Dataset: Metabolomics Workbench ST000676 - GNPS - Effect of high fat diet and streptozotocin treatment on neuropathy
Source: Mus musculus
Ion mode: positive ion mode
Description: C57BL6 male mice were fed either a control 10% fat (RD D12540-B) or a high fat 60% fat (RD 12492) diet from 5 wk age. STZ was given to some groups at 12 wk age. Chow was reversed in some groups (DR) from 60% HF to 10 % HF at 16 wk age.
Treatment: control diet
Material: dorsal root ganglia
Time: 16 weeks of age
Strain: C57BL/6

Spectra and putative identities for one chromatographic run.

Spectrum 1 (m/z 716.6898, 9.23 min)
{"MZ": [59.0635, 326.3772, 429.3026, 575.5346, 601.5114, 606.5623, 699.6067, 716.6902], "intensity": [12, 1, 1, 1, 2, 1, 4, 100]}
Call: Unassigned.

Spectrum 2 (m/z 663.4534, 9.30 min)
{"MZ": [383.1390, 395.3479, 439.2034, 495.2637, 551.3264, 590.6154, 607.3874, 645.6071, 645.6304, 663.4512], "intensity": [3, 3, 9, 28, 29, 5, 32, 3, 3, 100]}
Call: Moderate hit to Tris(2,4-di-tert-butylphenyl)phosphate, CC(C)(C)c1ccc(OP(=O)(Oc2ccc(C(C)(C)C)cc2C(C)(C)C)Oc2ccc(C(C)(C)C)cc2C(C)(C)C)c(C(C)(C)C)c1; C42H63O4P as [M+H]+. The formula is firmer than the structure.
Assigned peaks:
  383.1390 C22H24O4P+
  439.2034 C26H32O4P+
  495.2637 C30H40O4P+ (C12H24 lost)
  551.3264 C34H48O4P+ (C8H16 lost)
  607.3874 C38H56O4P+ (C4H8 lost)
  663.4512 precursor

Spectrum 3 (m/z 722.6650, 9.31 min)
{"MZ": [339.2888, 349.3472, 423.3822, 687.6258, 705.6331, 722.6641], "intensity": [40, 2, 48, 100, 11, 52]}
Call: DG 18:1_24:1, C45H84O5, [M+NH4]+; diacylglycerol by its class-specific fragments.
Assigned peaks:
  339.2888 C21H39O3+
  423.3822 C27H51O3+
  687.6258 C45H83O4+ (H2O + NH3 lost)
  722.6641 precursor

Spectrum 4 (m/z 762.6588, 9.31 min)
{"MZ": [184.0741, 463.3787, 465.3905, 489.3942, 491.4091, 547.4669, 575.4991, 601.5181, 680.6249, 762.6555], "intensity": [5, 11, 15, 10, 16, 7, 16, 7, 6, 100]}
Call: [M+NH4]+ of TG 44:3, C47H84O6 (rule-based lipid annotation). Sum composition; the individual chains are not resolved.
Assigned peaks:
  463.3787 C29H51O4+
  465.3905 C29H53O4+
  489.3942 C31H53O4+
  491.4091 C31H55O4+
  575.4991 C37H67O4+ (C10H21NO2 lost)
  601.5181 C39H69O4+ (C8H19NO2 lost)
  762.6555 precursor

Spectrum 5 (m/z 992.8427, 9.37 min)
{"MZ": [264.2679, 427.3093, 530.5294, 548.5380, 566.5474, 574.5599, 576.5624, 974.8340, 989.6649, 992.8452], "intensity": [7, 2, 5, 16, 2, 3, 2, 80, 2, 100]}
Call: C60H114NO9+; most likely C60H113NO9 as [M+H]+. No structure assigned. Class: Sphingolipids. Confidence 0.98.
Assigned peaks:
  264.2679 C18H34N+
  548.5380 C36H70NO2+
  974.8340 C60H112NO8+ (H2O lost)
  992.8452 precursor
Candidates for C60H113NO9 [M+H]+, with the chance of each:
  0.09 CCCCCCCCC=CCCCCCCCC(=O)OCC1OC(OCC(NC(=O)CCCCCCCCCCCCCCCCC)C(O)C=CCCCCCCCCCCCCC)C(O)C(O)C1O (in silico)
  0.06 CCCCCCC=CCCCCCCCCCC(=O)OC1C(OCC(NC(=O)CCCCCCCCCCCCCCCCC)C(O)C=CCCCCCCCCCCCCC)OC(CO)C(O)C1O (in silico)
  0.85 not listed

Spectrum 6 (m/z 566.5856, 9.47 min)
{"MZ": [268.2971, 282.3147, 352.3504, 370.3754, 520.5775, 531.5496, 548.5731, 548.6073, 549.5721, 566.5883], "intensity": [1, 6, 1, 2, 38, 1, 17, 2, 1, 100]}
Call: C37H76NO2+; most likely C37H75NO2 as [M+H]+. No structure assigned. Confidence 0.95.
Assigned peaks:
  282.3147 C19H40N+
  520.5775 C36H74N+ (CH2O2 lost)
  548.5731 C37H74NO+ (H2O lost)
  566.5883 precursor

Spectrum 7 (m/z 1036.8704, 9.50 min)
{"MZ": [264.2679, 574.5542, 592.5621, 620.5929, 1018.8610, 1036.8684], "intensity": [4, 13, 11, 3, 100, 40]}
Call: C62H118NO10+; most likely C62H117NO10 as [M+H]+. No structure assigned. Class: Sphingolipids. Confidence 0.98.
Assigned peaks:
  264.2679 C18H34N+
  574.5542 C38H72NO2+
  592.5621 C38H74NO3+
  1018.8610 C62H116NO9+ (H2O lost)
  1036.8684 precursor
Candidates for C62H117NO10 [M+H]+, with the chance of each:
  0.30 CCCCCCC=CCCCCCCCCCC(=O)OC1C(OCC(NC(=O)C(O)CCCCCCCCCCCCCCCCCC)C(O)C=CCCCCCCCCCCCCC)OC(CO)C(O)C1O
  0.05 CCCCCCC=CCCCCCCCCCC(=O)OC1C(OCC(NC(=O)C(O)CCCCCCCCCCCCCCCCCCCC)C(O)C=CCCCCCCCCCCC)OC(CO)C(O)C1O
  0.65 not listed

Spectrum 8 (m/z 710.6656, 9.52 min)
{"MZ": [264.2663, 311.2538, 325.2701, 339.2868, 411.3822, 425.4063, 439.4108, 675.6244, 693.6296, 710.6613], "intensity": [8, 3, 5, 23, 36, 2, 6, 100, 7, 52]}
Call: diacylglycerol; DG 18:1_23:0; C44H84O5; [M+NH4]+.
Assigned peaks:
  339.2868 C21H39O3+
  411.3822 C26H51O3+
  675.6244 C44H83O4+ (H2O + NH3 lost)
  710.6613 precursor

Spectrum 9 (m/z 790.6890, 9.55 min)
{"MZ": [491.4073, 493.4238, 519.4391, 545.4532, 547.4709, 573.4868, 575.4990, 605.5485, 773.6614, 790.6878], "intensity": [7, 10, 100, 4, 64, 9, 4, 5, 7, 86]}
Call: Lipid: TG 46:3 (C49H88O6, [M+NH4]+).
Assigned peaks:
  491.4073 C31H55O4+
  493.4238 C31H57O4+
  519.4391 C33H59O4+
  545.4532 C35H61O4+
  547.4709 C35H63O4+
  573.4868 C37H65O4+
  605.5485 C39H73O4+ (C10H19NO2 lost)
  773.6614 C49H89O6+ (NH3 lost)
  790.6878 precursor

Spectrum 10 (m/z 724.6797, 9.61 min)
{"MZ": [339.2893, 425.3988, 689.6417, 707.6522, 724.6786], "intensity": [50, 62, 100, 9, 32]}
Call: Fragments are those of a diacylglycerol. Mass fits DG 18:1_24:0, C45H86O5, as [M+NH4]+.
Assigned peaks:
  339.2893 C21H39O3+
  425.3988 C27H53O3+
  689.6417 C45H85O4+ (H2O + NH3 lost)
  707.6522 C45H87O5+ (NH3 lost)
  724.6786 precursor

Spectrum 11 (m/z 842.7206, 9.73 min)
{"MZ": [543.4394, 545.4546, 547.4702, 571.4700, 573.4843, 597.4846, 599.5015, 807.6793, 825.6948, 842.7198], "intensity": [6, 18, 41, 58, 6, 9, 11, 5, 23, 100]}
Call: triacylglycerol; TG 50:5; C53H92O6; [M+NH4]+.
Assigned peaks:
  543.4394 C35H59O4+
  545.4546 C35H61O4+
  547.4702 C35H63O4+
  571.4700 C37H63O4+
  573.4843 C37H65O4+
  597.4846 C39H65O4+
  599.5015 C39H67O4+
  807.6793 C53H91O5+ (H2O + NH3 lost)
  825.6948 C53H93O6+ (NH3 lost)
  842.7198 precursor

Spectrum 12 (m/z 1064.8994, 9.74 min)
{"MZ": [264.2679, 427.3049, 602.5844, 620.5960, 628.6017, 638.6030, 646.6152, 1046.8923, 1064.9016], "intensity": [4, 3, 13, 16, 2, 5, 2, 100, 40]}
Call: C64H122NO10+; most likely C64H121NO10 as [M+H]+. No structure assigned. Class: Sphingolipids. Confidence 0.98.
Assigned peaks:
  602.5844 C40H76NO2+
  620.5960 C40H78NO3+
  638.6030 C40H80NO4+
  1046.8923 C64H120NO9+ (H2O lost)
  1064.9016 precursor
Candidates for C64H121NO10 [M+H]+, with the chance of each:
  0.29 CCCCCCC=CCCCCCCCCCC(=O)OC1C(OCC(NC(=O)C(O)CCCCCCCCCCCCCCCCCCCC)C(O)C=CCCCCCCCCCCCCC)OC(CO)C(O)C1O
  0.71 not listed
